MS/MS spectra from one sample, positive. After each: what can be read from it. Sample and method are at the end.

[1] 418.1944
56.0498 9 C3H6N+
60.0444 6 C2H6NO+
70.0289 6 C3H4NO+
70.0651 12 C4H8N+
72.0808 46 C4H10N+
75.0554 17 C2H7N2O+
83.0604 10 C4H7N2+
84.0444 100 C4H6NO+
84.0804 14 C5H10N+
85.0397 24 C3H5N2O+
86.0962 8 C5H12N+
88.0394 43 C3H6NO2+
101.0711 93 C4H9N2O+
110.0238 14 C5H4NO2+
110.0714 47 C5H8N3+
118.0865 13 C5H12NO2+
120.0805 11 C8H10N+
127.0500 37 C5H7N2O2+
129.0657 11 C5H9N2O2+
145.0607 32 C5H9N2O3+
153.9122 6
153.9577 6
156.0767 36 C6H10N3O2+
172.0717 22 C6H10N3O3+
173.0558 44 C6H9N2O4+
183.1128 23 C9H15N2O2+
186.0869 10 C7H12N3O3+
190.0824 33 C6H12N3O4+
195.1830 6
228.1341 20 C10H18N3O3+ (loss of C6H10N2O5)
229.1184 27 C10H17N2O4+ (loss of C6H11N3O4)
246.1446 11 C10H20N3O4+ (loss of C6H8N2O4)
283.1041 22 C11H15N4O5+ (loss of C5H13NO3)
301.1136 36 C11H17N4O6+ (loss of C5H11NO2)
345.3754 6
401.1677 8 C16H25N4O8+ (loss of NH3)
C16H28N5O8+; most likely C16H27N5O8 as [M+H]+. No structure assigned. Confidence 1.00. Retention 1.2 min.
Possible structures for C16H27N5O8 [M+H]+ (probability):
- 0.20 CC(C)C(NC(=O)C(CCC(N)=O)NC(=O)CNC(=O)C(N)CC(=O)O)C(=O)O (in silico)
- 0.80 other

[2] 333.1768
56.0498 13 C3H6N+
58.0654 12 C3H8N+
69.0700 12 C5H9+
70.0651 16 C4H8N+
72.0808 76 C4H10N+
74.0600 100 C3H8NO+
84.0444 23 C4H6NO+
84.0806 8 C5H10N+
86.0964 12 C5H12N+
87.0554 21 C3H7N2O+
110.0714 14 C5H8N3+
113.0710 12 C5H9N2O+
115.0502 12 C4H7N2O2+
118.0861 43 C5H12NO2+
121.1012 14 C9H13+
129.0657 16 C5H9N2O2+
129.1024 29 C6H13N2O+
131.0815 21 C5H11N2O2+
139.1118 17 C9H15O+ (loss of C4H10N4O5)
143.0813 10 C6H11N2O2+ (loss of C7H14N2O4)
159.0765 33 C6H11N2O3+ (loss of C7H14N2O3)
171.0759 16 C7H11N2O3+ (loss of C6H14N2O3)
175.1078 45 C7H15N2O3+ (loss of C6H10N2O3)
183.1127 14 C9H15N2O2+ (loss of C4H10N2O4)
188.1027 37 C7H14N3O3+ (loss of C6H11NO3)
198.0876 9 C8H12N3O3+ (loss of C5H13NO3)
201.1240 8 C9H17N2O3+ (loss of C4H8N2O3)
203.1276 21 C10H19O4+ (loss of C3H6N4O2)
216.0978 55 C8H14N3O4+ (loss of C5H11NO2)
219.1343 12 C9H19N2O4+ (loss of C4H6N2O2)
259.1902 15
260.1935 9
270.1447 11 C12H20N3O4+ (loss of CH5NO2)
315.1651 29 C13H23N4O5+ (loss of H2O)
316.1477 12
333.1761 16 C13H25N4O6+ (precursor)
C13H25N4O6+; most likely C13H24N4O6 as [M+H]+. No structure assigned. Likely class: Polypeptides. Confidence 0.96. Retention 1.1 min.
Possible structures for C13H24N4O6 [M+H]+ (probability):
- 0.23 CC(C)C(NC(=O)CNC(=O)CNC(=O)C(N)C(C)O)C(=O)O (in silico)
- 0.77 other

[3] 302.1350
56.0497 14 C3H6N+
59.9032 3
70.0652 8 C4H8N+
72.0811 3
74.0601 91 C3H8NO+
84.0445 65 C4H6NO+
84.0810 5 C5H10N+
90.0550 100 C3H8NO2+
108.0445 3
110.0711 5 C5H8N3+ (loss of C7H12O6)
112.0759 19 C6H10NO+ (loss of C6H10N2O5)
139.0865 7 C7H11N2O+ (loss of C5H9NO5)
140.0707 76 C7H10NO2+ (loss of C5H10N2O4)
150.0553 4
167.0813 14 C8H11N2O2+ (loss of C4H9NO4)
168.0651 5 C8H10NO3+ (loss of C4H10N2O3)
173.0918 5 C7H13N2O3+ (loss of C5H7NO3)
180.7888 3
185.0919 38 C8H13N2O3+ (loss of C4H7NO3)
191.1027 11 C7H15N2O4+ (loss of C5H5NO2)
195.0764 6 C9H11N2O3+ (loss of C3H9NO3)
203.1037 4
213.0869 31 C9H13N2O4+ (loss of C3H7NO2)
284.1238 5 C12H18N3O5+ (loss of H2O)
302.1359 5 C12H20N3O6+ (precursor)
The ion is C12H20N3O6+. Confidence 1.00. Retention 1.1 min.
Possible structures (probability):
- 0.18 Glu-Thr-Ala, CC(NC(=O)C(NC(=O)C(N)CCC(=O)O)C(C)O)C(=O)O as [M+H-H2O]+
- 0.03 CC(NC(=O)C(NC(=O)C1CCC(=O)N1)C(C)O)C(=O)O as [M+H]+ (in silico)
- 0.79 other

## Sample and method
Organism: Homo sapiens
Acquired on: Q Exactive
Sample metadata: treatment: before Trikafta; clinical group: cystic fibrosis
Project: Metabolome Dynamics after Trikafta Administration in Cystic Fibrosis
Tags: Cystic fibrosis, TRIKAFTA
